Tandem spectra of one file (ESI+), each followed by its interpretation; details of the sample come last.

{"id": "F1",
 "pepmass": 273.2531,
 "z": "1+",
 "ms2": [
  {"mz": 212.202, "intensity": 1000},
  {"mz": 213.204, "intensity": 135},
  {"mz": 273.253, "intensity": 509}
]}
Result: Composition C15H33N2O2+; not identified further. (p = 0.90). tR 253 s.
Peak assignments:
- 212.202 C13H26NO+ (C2H7NO lost)
- 273.253 C15H33N2O2+ precursor

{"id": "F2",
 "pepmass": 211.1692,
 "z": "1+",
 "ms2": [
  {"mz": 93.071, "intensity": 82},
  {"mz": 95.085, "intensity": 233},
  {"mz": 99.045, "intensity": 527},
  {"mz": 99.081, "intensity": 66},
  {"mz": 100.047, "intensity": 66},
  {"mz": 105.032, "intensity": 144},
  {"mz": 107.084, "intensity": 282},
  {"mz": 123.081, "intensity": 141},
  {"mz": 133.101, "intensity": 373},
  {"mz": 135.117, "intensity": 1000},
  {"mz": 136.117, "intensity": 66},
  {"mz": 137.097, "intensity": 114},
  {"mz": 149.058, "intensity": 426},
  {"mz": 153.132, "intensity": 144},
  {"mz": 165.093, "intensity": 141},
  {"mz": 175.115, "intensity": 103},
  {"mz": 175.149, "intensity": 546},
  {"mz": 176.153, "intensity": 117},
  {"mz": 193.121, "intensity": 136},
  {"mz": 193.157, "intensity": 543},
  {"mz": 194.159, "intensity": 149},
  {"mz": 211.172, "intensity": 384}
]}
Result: Composition C13H23O2+; not identified further. (p = 0.99). tR 240 s.
Peak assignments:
- 93.071 C7H9+
- 95.085 C7H11+
- 99.045 C5H7O2+
- 99.081 C6H11O+
- 107.084 C8H11+
- 123.081 C8H11O+ (C5H12O lost)
- 133.101 C10H13+ (C3H10O2 lost)
- 135.117 C10H15+ (C3H8O2 lost)
- 137.097 C9H13O+ (C4H10O lost)
- 175.149 C13H19+ (2 H2O lost)
- 193.157 C13H21O+ (H2O lost)

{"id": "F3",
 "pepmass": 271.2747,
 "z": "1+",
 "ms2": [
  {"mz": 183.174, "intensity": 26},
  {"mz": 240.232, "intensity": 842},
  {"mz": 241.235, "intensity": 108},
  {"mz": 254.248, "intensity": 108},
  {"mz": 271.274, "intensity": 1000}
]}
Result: Ion C16H35N2O+, likely [M+H]+ of C16H34N2O; structure open. (p = 1.00). tR 287 s.
Structure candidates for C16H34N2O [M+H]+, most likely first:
- 0.30 N-[3-(methylamino)propyl]dodecanamide, CCCCCCCCCCCC(=O)NCCCNC
- 0.07 N-(3-aminopropyl)-N-methyldodecanamide, CCCCCCCCCCCC(=O)N(C)CCCN
- 0.63 not listed
Peak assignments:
- 240.232 C15H30NO+ (CH5N lost)
- 254.248 C16H32NO+ (NH3 lost)
- 271.274 C16H35N2O+ precursor

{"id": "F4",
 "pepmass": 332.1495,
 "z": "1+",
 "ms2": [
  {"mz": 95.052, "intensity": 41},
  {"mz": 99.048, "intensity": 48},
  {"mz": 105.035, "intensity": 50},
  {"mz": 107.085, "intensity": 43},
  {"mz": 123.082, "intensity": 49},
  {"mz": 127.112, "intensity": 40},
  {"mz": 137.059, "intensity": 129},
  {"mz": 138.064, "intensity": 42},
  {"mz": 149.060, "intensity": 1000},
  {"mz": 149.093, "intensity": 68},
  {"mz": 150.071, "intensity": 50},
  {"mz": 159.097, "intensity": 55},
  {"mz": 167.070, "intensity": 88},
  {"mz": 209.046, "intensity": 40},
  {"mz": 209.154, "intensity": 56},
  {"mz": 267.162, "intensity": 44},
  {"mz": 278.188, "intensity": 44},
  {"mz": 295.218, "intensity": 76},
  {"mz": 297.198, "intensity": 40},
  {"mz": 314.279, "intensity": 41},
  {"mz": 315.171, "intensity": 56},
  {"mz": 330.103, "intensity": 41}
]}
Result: Composition C18H22NO5+; not identified further. (p = 0.97). tR 267 s.
Peak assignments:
- 107.085 C8H11+
- 137.059 C8H9O2+
- 149.060 C9H9O2+
- 167.070 C9H11O3+

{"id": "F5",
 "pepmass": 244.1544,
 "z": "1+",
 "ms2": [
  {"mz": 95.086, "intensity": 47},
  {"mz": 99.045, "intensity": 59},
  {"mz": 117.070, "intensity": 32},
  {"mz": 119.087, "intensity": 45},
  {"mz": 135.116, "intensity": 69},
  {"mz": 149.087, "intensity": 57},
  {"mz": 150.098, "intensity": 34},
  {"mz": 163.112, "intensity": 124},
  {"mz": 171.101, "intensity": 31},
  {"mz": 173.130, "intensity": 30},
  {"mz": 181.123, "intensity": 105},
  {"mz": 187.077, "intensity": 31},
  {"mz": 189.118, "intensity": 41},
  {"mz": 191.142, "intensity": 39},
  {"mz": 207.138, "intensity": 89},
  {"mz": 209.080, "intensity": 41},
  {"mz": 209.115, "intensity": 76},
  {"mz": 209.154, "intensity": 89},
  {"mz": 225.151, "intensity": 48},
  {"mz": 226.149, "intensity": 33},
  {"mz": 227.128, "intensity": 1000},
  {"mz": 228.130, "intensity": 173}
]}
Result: Composition C12H22NO4+; not identified further. (p = 0.98). tR 230 s.
Peak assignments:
- 95.086 C7H11+
- 135.116 C10H15+
- 163.112 C11H15O+ (CH7NO3 lost)
- 181.123 C11H17O2+ (CH5NO2 lost)
- 227.128 C12H19O4+ (NH3 lost)

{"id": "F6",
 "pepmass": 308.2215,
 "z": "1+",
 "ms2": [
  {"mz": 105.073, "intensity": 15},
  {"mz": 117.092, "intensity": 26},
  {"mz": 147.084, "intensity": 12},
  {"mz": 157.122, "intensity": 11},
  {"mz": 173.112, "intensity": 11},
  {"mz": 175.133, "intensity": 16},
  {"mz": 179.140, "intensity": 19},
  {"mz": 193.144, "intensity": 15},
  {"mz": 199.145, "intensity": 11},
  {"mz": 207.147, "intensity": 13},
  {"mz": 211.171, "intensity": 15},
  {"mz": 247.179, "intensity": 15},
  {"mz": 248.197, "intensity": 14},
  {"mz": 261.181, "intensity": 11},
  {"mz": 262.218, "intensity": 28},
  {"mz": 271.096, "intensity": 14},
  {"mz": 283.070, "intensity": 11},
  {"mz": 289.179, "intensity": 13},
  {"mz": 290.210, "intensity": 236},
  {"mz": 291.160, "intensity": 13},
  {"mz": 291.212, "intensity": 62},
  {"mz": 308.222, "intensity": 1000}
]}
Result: Ion C18H30NO3+, likely [M+H]+ of C18H29NO3; structure open. (p = 0.93). tR 232 s.
Structure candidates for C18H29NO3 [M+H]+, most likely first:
- 0.38 O=C(O)CC1(CN2CC3(CCCCC3)CC2=O)CCCCC1
- 0.62 not listed
Peak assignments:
- 117.092 C6H13O2+
- 157.122 C9H17O2+
- 175.133 C9H19O3+
- 262.218 C17H28NO+ (CH2O2 lost)
- 290.210 C18H28NO2+ (H2O lost)
- 308.222 C18H30NO3+ precursor

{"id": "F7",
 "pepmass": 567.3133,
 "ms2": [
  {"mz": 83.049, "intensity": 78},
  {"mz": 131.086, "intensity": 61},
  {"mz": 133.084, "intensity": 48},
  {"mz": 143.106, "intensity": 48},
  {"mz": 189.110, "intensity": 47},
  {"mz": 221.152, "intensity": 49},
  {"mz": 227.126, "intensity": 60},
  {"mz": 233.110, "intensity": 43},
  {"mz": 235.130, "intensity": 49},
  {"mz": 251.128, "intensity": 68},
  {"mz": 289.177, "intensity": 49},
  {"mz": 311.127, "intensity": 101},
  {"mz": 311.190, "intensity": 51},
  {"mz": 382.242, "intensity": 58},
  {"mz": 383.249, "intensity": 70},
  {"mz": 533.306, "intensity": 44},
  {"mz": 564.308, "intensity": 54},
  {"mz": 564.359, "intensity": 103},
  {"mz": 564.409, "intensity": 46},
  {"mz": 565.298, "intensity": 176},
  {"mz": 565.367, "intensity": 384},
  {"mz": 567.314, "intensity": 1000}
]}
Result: Unknown. tR 334 s.

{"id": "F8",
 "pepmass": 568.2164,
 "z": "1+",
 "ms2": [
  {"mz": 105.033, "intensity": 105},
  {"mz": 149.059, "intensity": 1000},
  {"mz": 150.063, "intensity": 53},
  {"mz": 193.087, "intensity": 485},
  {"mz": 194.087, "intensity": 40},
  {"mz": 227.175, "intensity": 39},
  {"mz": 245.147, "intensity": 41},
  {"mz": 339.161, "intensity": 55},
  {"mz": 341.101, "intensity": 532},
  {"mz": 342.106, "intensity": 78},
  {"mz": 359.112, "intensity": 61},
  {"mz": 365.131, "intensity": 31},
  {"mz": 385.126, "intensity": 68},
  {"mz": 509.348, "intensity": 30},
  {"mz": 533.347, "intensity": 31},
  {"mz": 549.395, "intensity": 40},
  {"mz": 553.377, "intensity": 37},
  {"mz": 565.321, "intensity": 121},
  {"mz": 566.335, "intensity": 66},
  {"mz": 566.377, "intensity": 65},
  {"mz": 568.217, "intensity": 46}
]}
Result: Ion C30H34NO10+, likely [M+NH4]+ of C30H30O10; structure open. Class: Benzene and substituted derivatives. (p = 0.94). tR 375 s.
Structure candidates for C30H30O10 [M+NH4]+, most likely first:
- 0.15 O=C(OCCOCCOC(=O)c1ccccc1C(=O)OCCOCCOC(=O)c1ccccc1)c1ccccc1 (in silico)
- 0.06 O=C(OCCOCCOC(=O)c1ccc(C(=O)OCCOCCOC(=O)c2ccccc2)cc1)c1ccccc1 (in silico)
- 0.79 not listed
Peak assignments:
- 105.033 C7H5O+
- 149.059 C9H9O2+
- 193.087 C11H13O3+
- 341.101 C19H17O6+
- 359.112 C19H19O7+
- 385.126 C21H21O7+
- 568.217 C30H34NO10+ precursor

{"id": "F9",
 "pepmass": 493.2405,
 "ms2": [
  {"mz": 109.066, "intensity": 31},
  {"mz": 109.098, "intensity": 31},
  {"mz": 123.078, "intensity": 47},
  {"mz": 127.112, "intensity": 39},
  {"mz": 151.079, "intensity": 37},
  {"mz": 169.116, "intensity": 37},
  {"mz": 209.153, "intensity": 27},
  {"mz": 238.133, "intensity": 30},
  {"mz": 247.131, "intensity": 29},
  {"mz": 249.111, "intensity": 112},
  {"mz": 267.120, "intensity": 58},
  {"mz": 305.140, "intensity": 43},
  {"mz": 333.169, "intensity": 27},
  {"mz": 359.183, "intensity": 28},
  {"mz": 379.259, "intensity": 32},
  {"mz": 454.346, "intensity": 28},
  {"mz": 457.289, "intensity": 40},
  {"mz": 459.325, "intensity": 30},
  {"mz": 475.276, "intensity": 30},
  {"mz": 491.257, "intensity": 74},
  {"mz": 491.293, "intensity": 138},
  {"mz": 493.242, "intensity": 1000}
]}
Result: Not annotated. tR 294 s.

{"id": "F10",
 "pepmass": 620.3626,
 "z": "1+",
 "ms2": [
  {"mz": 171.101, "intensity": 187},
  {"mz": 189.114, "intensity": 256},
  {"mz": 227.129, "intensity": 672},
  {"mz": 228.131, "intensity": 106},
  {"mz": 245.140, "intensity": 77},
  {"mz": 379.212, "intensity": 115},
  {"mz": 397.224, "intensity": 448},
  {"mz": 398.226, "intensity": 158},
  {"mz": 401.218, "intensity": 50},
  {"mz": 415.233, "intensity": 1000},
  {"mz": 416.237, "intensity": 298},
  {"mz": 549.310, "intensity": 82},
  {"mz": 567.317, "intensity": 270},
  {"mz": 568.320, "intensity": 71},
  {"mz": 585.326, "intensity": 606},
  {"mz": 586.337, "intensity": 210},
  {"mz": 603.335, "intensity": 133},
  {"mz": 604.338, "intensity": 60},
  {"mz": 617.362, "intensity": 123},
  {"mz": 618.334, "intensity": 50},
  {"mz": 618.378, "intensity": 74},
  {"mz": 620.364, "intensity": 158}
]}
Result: Composition C30H54NO12+; not identified further. (p = 0.97). tR 330 s.
Peak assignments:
- 171.101 C9H15O3+
- 189.114 C12H15NO+•
- 227.129 C12H19O4+
- 245.140 C12H21O5+
- 397.224 C21H33O7+
- 401.218 C20H33O8+
- 415.233 C21H35O8+
- 549.310 C30H45O9+ (H9NO3 lost)
- 567.317 C30H47O10+ (2 H2O + NH3 lost)
- 585.326 C30H49O11+ (H2O + NH3 lost)
- 586.337 C30H50O11+•
- 603.335 C30H51O12+ (NH3 lost)
- 620.364 C30H54NO12+ precursor

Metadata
Organism listed for the study: Homo sapiens
Instrument: maXis
Preparation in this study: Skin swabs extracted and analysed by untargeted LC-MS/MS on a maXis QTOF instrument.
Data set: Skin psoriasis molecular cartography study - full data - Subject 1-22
Keywords: Skin, Psoriasis
